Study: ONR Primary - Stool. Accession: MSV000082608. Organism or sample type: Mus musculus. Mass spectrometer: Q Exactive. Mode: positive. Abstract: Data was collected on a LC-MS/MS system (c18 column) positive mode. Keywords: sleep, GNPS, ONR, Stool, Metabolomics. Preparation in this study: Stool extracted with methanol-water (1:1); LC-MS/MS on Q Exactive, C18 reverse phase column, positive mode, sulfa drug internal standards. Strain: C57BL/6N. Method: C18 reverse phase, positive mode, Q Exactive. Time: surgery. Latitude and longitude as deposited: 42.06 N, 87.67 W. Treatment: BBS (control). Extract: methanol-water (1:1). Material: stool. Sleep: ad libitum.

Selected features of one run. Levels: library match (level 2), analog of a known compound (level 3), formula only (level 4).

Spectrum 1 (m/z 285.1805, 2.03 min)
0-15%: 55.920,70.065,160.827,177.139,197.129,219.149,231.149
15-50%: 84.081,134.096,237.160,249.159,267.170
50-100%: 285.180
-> Ion formula C14H25N2O4+; adduct and structure open.
Peak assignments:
- m/z 70.065 C4H8N+
- m/z 84.081 C5H10N+
- m/z 134.096 C9H12N+ loss of C5H13NO4
- m/z 177.139 C11H17N2+ loss of C3H8O4
- m/z 197.129 C10H17N2O2+ loss of C4H8O2
- m/z 219.149 C13H19N2O+ loss of CH6O3
- m/z 231.149 C14H19N2O+ loss of 3 H2O
- m/z 237.160 C13H21N2O2+ loss of CH4O2
- m/z 249.159 C14H21N2O2+ loss of 2 H2O
- m/z 267.170 C14H23N2O3+ loss of H2O
- m/z 285.180 precursor

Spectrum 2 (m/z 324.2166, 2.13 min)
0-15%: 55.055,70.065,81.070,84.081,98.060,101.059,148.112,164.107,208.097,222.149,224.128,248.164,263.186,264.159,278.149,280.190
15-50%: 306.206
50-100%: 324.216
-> Ion formula C18H30NO4+; adduct and structure open.
Peak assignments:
- m/z 55.055 C4H7+
- m/z 70.065 C4H8N+
- m/z 81.070 C6H9+
- m/z 84.081 C5H10N+
- m/z 98.060 C5H8NO+
- m/z 101.059 C5H9O2+
- m/z 148.112 C10H14N+ loss of C8H16O4
- m/z 164.107 C10H14NO+ loss of C8H16O3
- m/z 208.097 C11H14NO3+ loss of C7H16O
- m/z 222.149 C13H20NO2+ loss of C5H10O2
- m/z 224.128 C12H18NO3+ loss of C6H12O
- m/z 248.164 C15H22NO2+ loss of C3H8O2
- m/z 264.159 C15H22NO3+ loss of C3H8O
- m/z 280.190 C16H26NO3+ loss of C2H4O
- m/z 306.206 C18H28NO3+ loss of H2O
- m/z 324.216 precursor

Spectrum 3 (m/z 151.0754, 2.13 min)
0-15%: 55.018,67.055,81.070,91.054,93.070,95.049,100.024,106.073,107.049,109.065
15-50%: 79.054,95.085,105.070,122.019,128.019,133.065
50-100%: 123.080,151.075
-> Ion formula C9H11O2+; adduct and structure open.
Chance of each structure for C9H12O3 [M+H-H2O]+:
- 4-(cyclopenten-1-yl)-4-oxobutanoic acid, O=C(O)CCC(=O)C1=CCCC1, p=12%
- 3-(4-oxocyclohex-2-en-1-yl)propanoic acid, O=C(O)CCC1C=CC(=O)CC1, p=8%
- none of these, p=80%
Peak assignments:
- m/z 55.018 C3H3O+ loss of C6H8O
- m/z 67.055 C5H7+ loss of C4H4O2
- m/z 79.054 C6H7+ loss of C3H4O2
- m/z 81.070 C6H9+ loss of C3H2O2
- m/z 91.054 C7H7+ loss of C2H4O2
- m/z 93.070 C7H9+ loss of C2H2O2
- m/z 95.049 C6H7O+ loss of C3H4O
- m/z 95.085 C7H11+ loss of C2O2
- m/z 105.070 C8H9+ loss of CH2O2
- m/z 107.049 C7H7O+ loss of C2H4O
- m/z 109.065 C7H9O+ loss of C2H2O
- m/z 123.080 C8H11O+ loss of CO
- m/z 133.065 C9H9O+ loss of H2O
- m/z 151.075 precursor

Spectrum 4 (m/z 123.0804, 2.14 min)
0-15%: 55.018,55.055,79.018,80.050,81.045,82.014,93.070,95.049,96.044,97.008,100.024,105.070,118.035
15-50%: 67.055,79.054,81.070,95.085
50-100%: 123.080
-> Ion formula C8H11O+; adduct and structure open.
Peak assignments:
- m/z 55.018 C3H3O+ loss of C5H8
- m/z 55.055 C4H7+ loss of C4H4O
- m/z 67.055 C5H7+ loss of C3H4O
- m/z 79.018 C5H3O+ loss of C3H8
- m/z 79.054 C6H7+ loss of C2H4O
- m/z 81.070 C6H9+ loss of C2H2O
- m/z 93.070 C7H9+ loss of CH2O
- m/z 95.049 C6H7O+ loss of C2H4
- m/z 95.085 C7H11+ loss of CO
- m/z 105.070 C8H9+ loss of H2O
- m/z 123.080 precursor

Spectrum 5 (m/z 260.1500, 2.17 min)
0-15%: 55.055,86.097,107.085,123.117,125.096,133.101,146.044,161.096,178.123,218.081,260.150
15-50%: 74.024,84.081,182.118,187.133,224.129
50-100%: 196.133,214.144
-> Ion C12H22NO5+, likely [M+H]+ of C12H21NO5; structure open.
Peak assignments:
- m/z 55.055 C4H7+
- m/z 74.024 C2H4NO2+ loss of C10H18O3
- m/z 84.081 C5H10N+ loss of C7H12O5
- m/z 86.097 C5H12N+ loss of C7H10O5
- m/z 107.085 C8H11+ loss of C4H11NO5
- m/z 123.117 C9H15+ loss of C3H7NO5
- m/z 125.096 C8H13O+ loss of C4H9NO4
- m/z 133.101 C10H13+ loss of C2H9NO5
- m/z 146.044 C5H8NO4+ loss of C7H14O
- m/z 161.096 C11H13O+ loss of CH9NO4
- m/z 178.123 C11H16NO+ loss of CH6O4
- m/z 182.118 C10H16NO2+ loss of C2H6O3
- m/z 187.133 C10H19O3+ loss of C2H3NO2
- m/z 196.133 C11H18NO2+ loss of CH2O2 + H2O
- m/z 214.144 C11H20NO3+ loss of CH2O2
- m/z 260.150 precursor

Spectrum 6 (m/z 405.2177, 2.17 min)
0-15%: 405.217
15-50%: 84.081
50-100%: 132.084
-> Not annotated.

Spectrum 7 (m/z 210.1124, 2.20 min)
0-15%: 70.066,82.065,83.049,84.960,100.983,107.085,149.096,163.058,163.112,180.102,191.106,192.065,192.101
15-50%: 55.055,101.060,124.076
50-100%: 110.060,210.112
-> Ion formula C11H16NO3+; adduct and structure open.
Peak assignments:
- m/z 55.055 C4H7+ loss of C7H9NO3
- m/z 70.066 C4H8N+ loss of C7H8O3
- m/z 82.065 C5H8N+ loss of C6H8O3
- m/z 83.049 C5H7O+ loss of C6H9NO2
- m/z 101.060 C5H9O2+ loss of C6H7NO
- m/z 107.085 C8H11+ loss of C3H5NO3
- m/z 110.060 C6H8NO+ loss of C5H8O2
- m/z 124.076 C7H10NO+ loss of C4H6O2
- m/z 149.096 C10H13O+ loss of CH3NO2
- m/z 180.102 C10H14NO2+ loss of CH2O
- m/z 192.101 C11H14NO2+ loss of H2O
- m/z 210.112 precursor

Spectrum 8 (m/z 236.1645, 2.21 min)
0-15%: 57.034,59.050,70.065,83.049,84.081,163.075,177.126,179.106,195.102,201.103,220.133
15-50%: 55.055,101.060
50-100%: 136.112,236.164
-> Ion formula C14H22NO2+; adduct and structure open.
Peak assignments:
- m/z 55.055 C4H7+ loss of C10H15NO2
- m/z 70.065 C4H8N+ loss of C10H14O2
- m/z 83.049 C5H7O+ loss of C9H15NO
- m/z 84.081 C5H10N+ loss of C9H12O2
- m/z 101.060 C5H9O2+ loss of C9H13N
- m/z 136.112 C9H14N+ loss of C5H8O2
- m/z 163.075 C10H11O2+ loss of C4H11N
- m/z 236.164 precursor

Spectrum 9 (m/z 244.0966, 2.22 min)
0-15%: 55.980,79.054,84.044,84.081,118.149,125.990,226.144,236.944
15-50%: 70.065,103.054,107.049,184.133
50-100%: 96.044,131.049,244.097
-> Ion formula C14H14NO3+; adduct and structure open.
Chance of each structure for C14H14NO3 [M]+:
- 2-(3-hydroxypyridin-1-ium-1-yl)-3-phenylpropanoate, O=C(O)C(Cc1ccccc1)[n+]1cccc(O)c1, p=30%
- none of these, p=70%
Peak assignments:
- m/z 70.065 C4H8N+ loss of C10H6O3
- m/z 79.054 C6H7+ loss of C8H7NO3
- m/z 84.044 C4H6NO+ loss of C10H8O2
- m/z 96.044 C5H6NO+ loss of C9H8O2
- m/z 103.054 C8H7+ loss of C6H7NO3
- m/z 107.049 C7H7O+ loss of C7H7NO2
- m/z 131.049 C9H7O+ loss of C5H7NO2
- m/z 244.097 precursor

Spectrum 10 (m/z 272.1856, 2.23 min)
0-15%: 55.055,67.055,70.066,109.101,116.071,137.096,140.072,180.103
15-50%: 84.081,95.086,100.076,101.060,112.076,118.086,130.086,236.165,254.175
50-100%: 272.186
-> Ion formula C14H26NO4+; adduct and structure open.
Peak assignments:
- m/z 55.055 C4H7+
- m/z 67.055 C5H7+
- m/z 70.066 C4H8N+
- m/z 84.081 C5H10N+ loss of C9H16O4
- m/z 95.086 C7H11+ loss of C7H15NO4
- m/z 100.076 C5H10NO+ loss of C9H16O3
- m/z 101.060 C5H9O2+ loss of C9H17NO2
- m/z 109.101 C8H13+ loss of C6H13NO4
- m/z 112.076 C6H10NO+ loss of C8H16O3
- m/z 116.071 C5H10NO2+ loss of C9H16O2
- m/z 118.086 C5H12NO2+ loss of C9H14O2
- m/z 130.086 C6H12NO2+ loss of C8H14O2
- m/z 137.096 C9H13O+ loss of C5H13NO3
- m/z 236.165 C14H22NO2+ loss of 2 H2O
- m/z 254.175 C14H24NO3+ loss of H2O
- m/z 272.186 precursor

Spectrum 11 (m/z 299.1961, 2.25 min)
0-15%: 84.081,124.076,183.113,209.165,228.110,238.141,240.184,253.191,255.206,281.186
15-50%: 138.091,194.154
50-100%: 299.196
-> Ion formula probably C15H27N2O4+.
Peak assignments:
- m/z 84.081 C5H10N+
- m/z 124.076 C7H10NO+ loss of C8H17NO3
- m/z 138.091 C8H12NO+ loss of C7H15NO3
- m/z 183.113 C9H15N2O2+ loss of C6H12O2
- m/z 194.154 C12H20NO+ loss of C3H7NO3
- m/z 253.191 C14H25N2O2+ loss of CH2O2
- m/z 255.206 C14H27N2O2+ loss of CO2
- m/z 281.186 C15H25N2O3+ loss of H2O
- m/z 299.196 precursor

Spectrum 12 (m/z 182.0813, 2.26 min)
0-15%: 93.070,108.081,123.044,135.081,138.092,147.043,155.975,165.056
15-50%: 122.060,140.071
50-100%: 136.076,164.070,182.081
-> Ion C9H12NO3+, likely [M+H]+ of C9H11NO3; structure open.
Peak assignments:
- m/z 93.070 C7H9+ loss of C2H3NO3
- m/z 108.081 C7H10N+ loss of C2H2O3
- m/z 122.060 C7H8NO+ loss of C2H4O2
- m/z 123.044 C7H7O2+ loss of C2H5NO
- m/z 136.076 C8H10NO+ loss of CH2O2
- m/z 138.092 C8H12NO+ loss of CO2
- m/z 140.071 C7H10NO2+ loss of C2H2O
- m/z 147.043 C9H7O2+ loss of H2O + NH3
- m/z 164.070 C9H10NO2+ loss of H2O
- m/z 165.056 C9H9O3+ loss of NH3
- m/z 182.081 precursor

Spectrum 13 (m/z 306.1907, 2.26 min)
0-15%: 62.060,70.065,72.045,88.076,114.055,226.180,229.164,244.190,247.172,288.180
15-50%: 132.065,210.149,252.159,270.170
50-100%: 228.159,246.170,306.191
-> Ion C14H28NO6+, likely [M+H]+ of C14H27NO6; structure open.
Peak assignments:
- m/z 62.060 C2H8NO+
- m/z 70.065 C4H8N+
- m/z 72.045 C3H6NO+
- m/z 114.055 C5H8NO2+ loss of C9H20O4
- m/z 132.065 C5H10NO3+ loss of C9H18O3
- m/z 210.149 C12H20NO2+ loss of C2H8O4
- m/z 226.180 C13H24NO2+ loss of CH4O4
- m/z 228.159 C12H22NO3+ loss of C2H6O3
- m/z 244.190 C13H26NO3+ loss of CH2O3
- m/z 246.170 C12H24NO4+ loss of C2H4O2
- m/z 252.159 C14H22NO3+ loss of 3 H2O
- m/z 270.170 C14H24NO4+ loss of 2 H2O
- m/z 288.180 C14H26NO5+ loss of H2O
- m/z 306.191 precursor

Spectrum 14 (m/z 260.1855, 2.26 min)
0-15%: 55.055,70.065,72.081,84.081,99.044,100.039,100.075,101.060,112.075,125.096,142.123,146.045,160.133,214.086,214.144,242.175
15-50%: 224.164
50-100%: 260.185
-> Ion formula C13H26NO4+; adduct and structure open.
Peak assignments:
- m/z 55.055 C4H7+
- m/z 70.065 C4H8N+ loss of C9H18O4
- m/z 72.081 C4H10N+ loss of C9H16O4
- m/z 84.081 C5H10N+ loss of C8H16O4
- m/z 99.044 C5H7O2+ loss of C8H19NO2
- m/z 100.039 C4H6NO2+ loss of C9H20O2
- m/z 100.075 C5H10NO+ loss of C8H16O3
- m/z 101.060 C5H9O2+ loss of C8H17NO2
- m/z 112.075 C6H10NO+ loss of C7H16O3
- m/z 125.096 C8H13O+ loss of C5H13NO3
- m/z 142.123 C8H16NO+ loss of C5H10O3
- m/z 146.045 C5H8NO4+ loss of C8H18
- m/z 160.133 C8H18NO2+ loss of C5H8O2
- m/z 214.144 C11H20NO3+ loss of C2H6O
- m/z 224.164 C13H22NO2+ loss of 2 H2O
- m/z 242.175 C13H24NO3+ loss of H2O
- m/z 260.185 precursor

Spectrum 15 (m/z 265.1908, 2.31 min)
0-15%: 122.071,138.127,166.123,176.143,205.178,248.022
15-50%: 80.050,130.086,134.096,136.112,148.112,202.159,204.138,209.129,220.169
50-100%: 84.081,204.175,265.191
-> Ion formula probably C15H25N2O2+.
Peak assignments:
- m/z 80.050 C5H6N+ loss of C10H19NO2
- m/z 84.081 C5H10N+ loss of C10H15NO2
- m/z 130.086 C6H12NO2+ loss of C9H13N
- m/z 134.096 C9H12N+ loss of C6H13NO2
- m/z 136.112 C9H14N+ loss of C6H11NO2
- m/z 138.127 C9H16N+ loss of C6H9NO2
- m/z 148.112 C10H14N+ loss of C5H11NO2
- m/z 166.123 C10H16NO+ loss of C5H9NO
- m/z 176.143 C12H18N+ loss of C3H7NO2
- m/z 202.159 C14H20N+ loss of CH5NO2
- m/z 204.138 C13H18NO+ loss of C2H7NO
- m/z 204.175 C14H22N+ loss of CH3NO2
- m/z 209.129 C11H17N2O2+ loss of C4H8
- m/z 220.169 C14H22NO+ loss of CH3NO
- m/z 265.191 precursor

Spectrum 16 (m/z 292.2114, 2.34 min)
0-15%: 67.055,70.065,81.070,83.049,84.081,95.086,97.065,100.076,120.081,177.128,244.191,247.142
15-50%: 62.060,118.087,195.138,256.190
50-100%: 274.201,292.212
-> Ion C14H30NO5+, likely [M+H]+ of C14H29NO5; structure open.
Peak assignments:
- m/z 62.060 C2H8NO+
- m/z 67.055 C5H7+
- m/z 70.065 C4H8N+
- m/z 81.070 C6H9+
- m/z 83.049 C5H7O+
- m/z 84.081 C5H10N+
- m/z 95.086 C7H11+ loss of C7H19NO5
- m/z 97.065 C6H9O+ loss of C8H21NO4
- m/z 100.076 C5H10NO+ loss of C9H20O4
- m/z 118.087 C5H12NO2+ loss of C9H18O3
- m/z 120.081 C8H10N+ loss of C6H20O5
- m/z 177.128 C12H17O+ loss of C2H13NO4
- m/z 195.138 C12H19O2+ loss of C2H11NO3
- m/z 244.191 C13H26NO3+ loss of CH4O2
- m/z 256.190 C14H26NO3+ loss of 2 H2O
- m/z 274.201 C14H28NO4+ loss of H2O
- m/z 292.212 precursor

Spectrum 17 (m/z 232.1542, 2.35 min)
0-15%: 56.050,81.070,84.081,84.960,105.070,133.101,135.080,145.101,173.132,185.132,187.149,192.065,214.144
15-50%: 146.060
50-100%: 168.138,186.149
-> Ion formula C11H22NO4+; adduct and structure open.
Peak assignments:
- m/z 81.070 C6H9+ loss of C5H13NO4
- m/z 105.070 C8H9+ loss of C3H13NO4
- m/z 133.101 C10H13+ loss of CH9NO4
- m/z 168.138 C10H18NO+ loss of CH2O2 + H2O
- m/z 186.149 C10H20NO2+ loss of CH2O2

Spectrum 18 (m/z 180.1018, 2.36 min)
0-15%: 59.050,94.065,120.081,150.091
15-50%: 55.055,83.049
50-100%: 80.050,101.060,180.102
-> Ion formula C10H14NO2+; adduct and structure open.
Chance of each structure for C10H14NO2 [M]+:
- carboxybutylpyridinium, O=C(O)CCCC[n+]1ccccc1, p=29%
- none of these, p=71%
Peak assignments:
- m/z 55.055 C4H7+ loss of C6H7NO2
- m/z 59.050 C3H7O+ loss of C7H7NO
- m/z 80.050 C5H6N+ loss of C5H8O2
- m/z 83.049 C5H7O+ loss of C5H7NO
- m/z 94.065 C6H8N+ loss of C4H6O2
- m/z 101.060 C5H9O2+ loss of C5H5N
- m/z 120.081 C8H10N+ loss of C2H4O2
- m/z 150.091 C9H12NO+ loss of CH2O
- m/z 180.102 precursor

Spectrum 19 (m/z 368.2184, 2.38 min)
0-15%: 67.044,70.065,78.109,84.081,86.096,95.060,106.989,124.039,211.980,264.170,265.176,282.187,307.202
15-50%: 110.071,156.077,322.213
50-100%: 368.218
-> Ion C18H30N3O5+, likely [M+H]+ of C18H29N3O5; structure open.
Chance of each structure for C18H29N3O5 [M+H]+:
- O=C(O)CCCCCCCCCCC(=O)NC(Cc1cnc[nH]1)C(=O)O (in silico), p=21%
- none of these, p=79%
Peak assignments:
- m/z 70.065 C4H8N+
- m/z 84.081 C5H10N+
- m/z 86.096 C5H12N+
- m/z 95.060 C5H7N2+
- m/z 110.071 C5H8N3+
- m/z 124.039 C6H6NO2+
- m/z 156.077 C6H10N3O2+
- m/z 264.170 C14H22N3O2+ loss of C4H8O3
- m/z 307.202 C17H27N2O3+ loss of CH3NO2
- m/z 322.213 C17H28N3O3+ loss of CH2O2
- m/z 368.218 precursor

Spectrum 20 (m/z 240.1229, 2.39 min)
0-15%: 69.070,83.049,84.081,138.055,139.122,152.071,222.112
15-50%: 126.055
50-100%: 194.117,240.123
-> Ion C12H18NO4+, likely [M+H]+ of C12H17NO4; structure open.
Peak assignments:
- m/z 84.081 C5H10N+ loss of C7H8O4
- m/z 126.055 C6H8NO2+ loss of C6H10O2
- m/z 194.117 C11H16NO2+ loss of CH2O2
- m/z 240.123 precursor

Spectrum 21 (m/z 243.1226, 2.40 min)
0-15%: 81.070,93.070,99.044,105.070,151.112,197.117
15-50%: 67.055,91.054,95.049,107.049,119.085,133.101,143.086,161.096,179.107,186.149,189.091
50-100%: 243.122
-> Ion formula C12H19O5+; adduct and structure open.
Peak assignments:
- m/z 67.055 C5H7+ loss of C7H12O5
- m/z 81.070 C6H9+ loss of C6H10O5
- m/z 91.054 C7H7+ loss of C5H12O5
- m/z 93.070 C7H9+ loss of C5H10O5
- m/z 95.049 C6H7O+ loss of C6H12O4
- m/z 99.044 C5H7O2+ loss of C7H12O3
- m/z 105.070 C8H9+ loss of C4H10O5
- m/z 107.049 C7H7O+ loss of C5H12O4
- m/z 119.085 C9H11+ loss of C3H8O5
- m/z 133.101 C10H13+ loss of C2H6O5
- m/z 143.086 C11H11+ loss of CH8O5
- m/z 151.112 C10H15O+ loss of C2H4O4
- m/z 161.096 C11H13O+ loss of CH6O4
- m/z 179.107 C11H15O2+ loss of CH2O2 + H2O
- m/z 189.091 C12H13O2+ loss of 3 H2O
- m/z 197.117 C11H17O3+ loss of CH2O2
- m/z 243.122 precursor

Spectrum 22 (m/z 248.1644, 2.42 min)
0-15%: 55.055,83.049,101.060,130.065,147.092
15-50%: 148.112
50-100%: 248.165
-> Ion formula C15H22NO2+; adduct and structure open.
Peak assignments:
- m/z 55.055 C4H7+ loss of C11H15NO2
- m/z 83.049 C5H7O+ loss of C10H15NO
- m/z 101.060 C5H9O2+ loss of C10H13N
- m/z 130.065 C9H8N+ loss of C6H14O2
- m/z 148.112 C10H14N+ loss of C5H8O2
- m/z 248.165 precursor

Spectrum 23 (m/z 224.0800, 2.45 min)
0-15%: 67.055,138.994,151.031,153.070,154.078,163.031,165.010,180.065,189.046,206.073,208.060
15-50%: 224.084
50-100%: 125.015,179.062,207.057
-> Unknown.

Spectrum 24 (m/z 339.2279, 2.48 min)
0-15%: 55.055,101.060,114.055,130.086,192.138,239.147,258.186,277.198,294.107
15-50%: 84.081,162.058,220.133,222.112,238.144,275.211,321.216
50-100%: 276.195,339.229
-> Ion formula probably C18H31N2O4+.
Chance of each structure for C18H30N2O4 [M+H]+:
- NC(CCCCn1cccc1CCCCCCCC(=O)O)C(=O)O (in silico), p=16%
- none of these, p=84%
Peak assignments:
- m/z 55.055 C4H7+
- m/z 84.081 C5H10N+
- m/z 101.060 C5H9O2+
- m/z 114.055 C5H8NO2+
- m/z 130.086 C6H12NO2+
- m/z 192.138 C12H18NO+ loss of C6H13NO3
- m/z 220.133 C13H18NO2+ loss of C5H13NO2
- m/z 222.112 C12H16NO3+ loss of C6H15NO
- m/z 238.144 C13H20NO3+ loss of C5H11NO
- m/z 258.186 C17H24NO+ loss of CH7NO3
- m/z 275.211 C17H27N2O+ loss of CH2O2 + H2O
- m/z 276.195 C17H26NO2+ loss of CH5NO2
- m/z 321.216 C18H29N2O3+ loss of H2O
- m/z 339.229 precursor

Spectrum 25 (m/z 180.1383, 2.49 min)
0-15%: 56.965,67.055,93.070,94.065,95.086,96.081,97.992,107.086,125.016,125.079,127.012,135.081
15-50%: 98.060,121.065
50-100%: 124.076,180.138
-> Ion formula C11H18NO+; adduct and structure open.
Peak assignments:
- m/z 94.065 C6H8N+ loss of C5H10O
- m/z 95.086 C7H11+ loss of C4H7NO
- m/z 96.081 C6H10N+ loss of C5H8O
- m/z 98.060 C5H8NO+ loss of C6H10
- m/z 121.065 C8H9O+ loss of C3H9N
- m/z 124.076 C7H10NO+ loss of C4H8
- m/z 135.081 C9H11O+ loss of C2H7N
- m/z 180.138 precursor

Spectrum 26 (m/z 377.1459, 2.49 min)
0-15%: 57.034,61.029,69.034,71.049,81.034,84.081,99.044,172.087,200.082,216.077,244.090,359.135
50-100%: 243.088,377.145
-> Level 2: Riboflavin | C17H20N4O6 | [M+H]+ | Cc1cc2nc3c(=O)[nH]c(=O)nc-3n(CC(O)C(O)C(O)CO)c2cc1C.
Peak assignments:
- m/z 57.034 C3H5O+
- m/z 61.029 C2H5O2+
- m/z 69.034 C4H5O+
- m/z 71.049 C4H7O+
- m/z 81.034 C5H5O+
- m/z 99.044 C5H7O2+
- m/z 172.087 C10H10N3+
- m/z 200.082 C11H10N3O+ loss of C6H11NO5
- m/z 216.077 C11H10N3O2+ loss of C6H11NO4
- m/z 243.088 C12H11N4O2+ from *n1c2nc(=O)[nH]c(=O)c-2nc2cc(C)c(C)cc21
- m/z 359.135 C17H19N4O5+ loss of H2O
- m/z 377.145 precursor

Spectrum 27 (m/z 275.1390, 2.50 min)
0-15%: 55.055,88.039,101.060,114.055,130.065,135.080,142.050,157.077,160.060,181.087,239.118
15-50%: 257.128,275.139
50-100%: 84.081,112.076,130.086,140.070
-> Ion C15H19N2O3+, likely [M+H]+ of C15H18N2O3; structure open.
Chance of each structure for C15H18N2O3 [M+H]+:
- O=C(O)CCCCNCC(=O)c1c[nH]c2ccccc12 (in silico), p=10%
- none of these, p=90%
Peak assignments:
- m/z 55.055 C4H7+
- m/z 84.081 C5H10N+ loss of C10H9NO3
- m/z 88.039 C3H6NO2+ loss of C12H13NO
- m/z 101.060 C5H9O2+ loss of C10H10N2O
- m/z 112.076 C6H10NO+ loss of C9H9NO2
- m/z 114.055 C5H8NO2+ loss of C10H11NO
- m/z 130.065 C9H8N+ loss of C6H11NO3
- m/z 130.086 C6H12NO2+ loss of C9H7NO
- m/z 135.080 C9H11O+ loss of C6H8N2O2
- m/z 140.070 C7H10NO2+ loss of C8H9NO
- m/z 142.050 C6H8NO3+ loss of C9H11N
- m/z 157.077 C10H9N2+ loss of C5H10O3
- m/z 239.118 C15H15N2O+ loss of 2 H2O
- m/z 257.128 C15H17N2O2+ loss of H2O
- m/z 275.139 precursor

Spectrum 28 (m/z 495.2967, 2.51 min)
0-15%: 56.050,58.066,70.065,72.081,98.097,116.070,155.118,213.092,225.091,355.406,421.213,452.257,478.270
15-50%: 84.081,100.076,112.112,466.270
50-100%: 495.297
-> Ion C28H39N4O4+, likely [M+H]+ of C28H38N4O4; structure open.
Chance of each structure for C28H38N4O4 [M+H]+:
- O=C1CC2NCCCNCCCCN(CCCN1)C(=O)CCc1ccc(O)c(c1)Oc1ccc2cc1 (in silico), p=13%
- O=C1CC(c2ccc(O)cc2)NCCCNCCCCN(C(=O)C=Cc2ccc(O)cc2)CCCN1, p=3%
- none of these, p=84%
Peak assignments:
- m/z 56.050 C3H6N+
- m/z 58.066 C3H8N+
- m/z 70.065 C4H8N+
- m/z 72.081 C4H10N+
- m/z 84.081 C5H10N+
- m/z 98.097 C6H12N+
- m/z 100.076 C5H10NO+
- m/z 112.112 C7H14N+
- m/z 116.070 C5H10NO2+
- m/z 155.118 C8H15N2O+
- m/z 225.091 C15H13O2+
- m/z 421.213 C25H29N2O4+ loss of C3H10N2
- m/z 466.270 C27H36N3O4+ loss of CH3N
- m/z 478.270 C28H36N3O4+ loss of NH3
- m/z 495.297 precursor

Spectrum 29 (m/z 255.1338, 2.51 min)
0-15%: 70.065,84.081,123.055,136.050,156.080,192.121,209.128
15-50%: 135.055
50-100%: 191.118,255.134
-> Ion C12H19N2O4+, likely [M+H]+ of C12H18N2O4; structure open.
Peak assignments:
- m/z 70.065 C4H8N+ loss of C8H11NO4
- m/z 84.081 C5H10N+ loss of C7H9NO4
- m/z 123.055 C6H7N2O+ loss of C6H12O3
- m/z 135.055 C7H7N2O+ loss of C5H12O3
- m/z 156.080 C11H10N+ loss of CH9NO4
- m/z 191.118 C11H15N2O+ loss of CH2O2 + H2O
- m/z 209.128 C11H17N2O2+ loss of CH2O2
- m/z 255.134 precursor
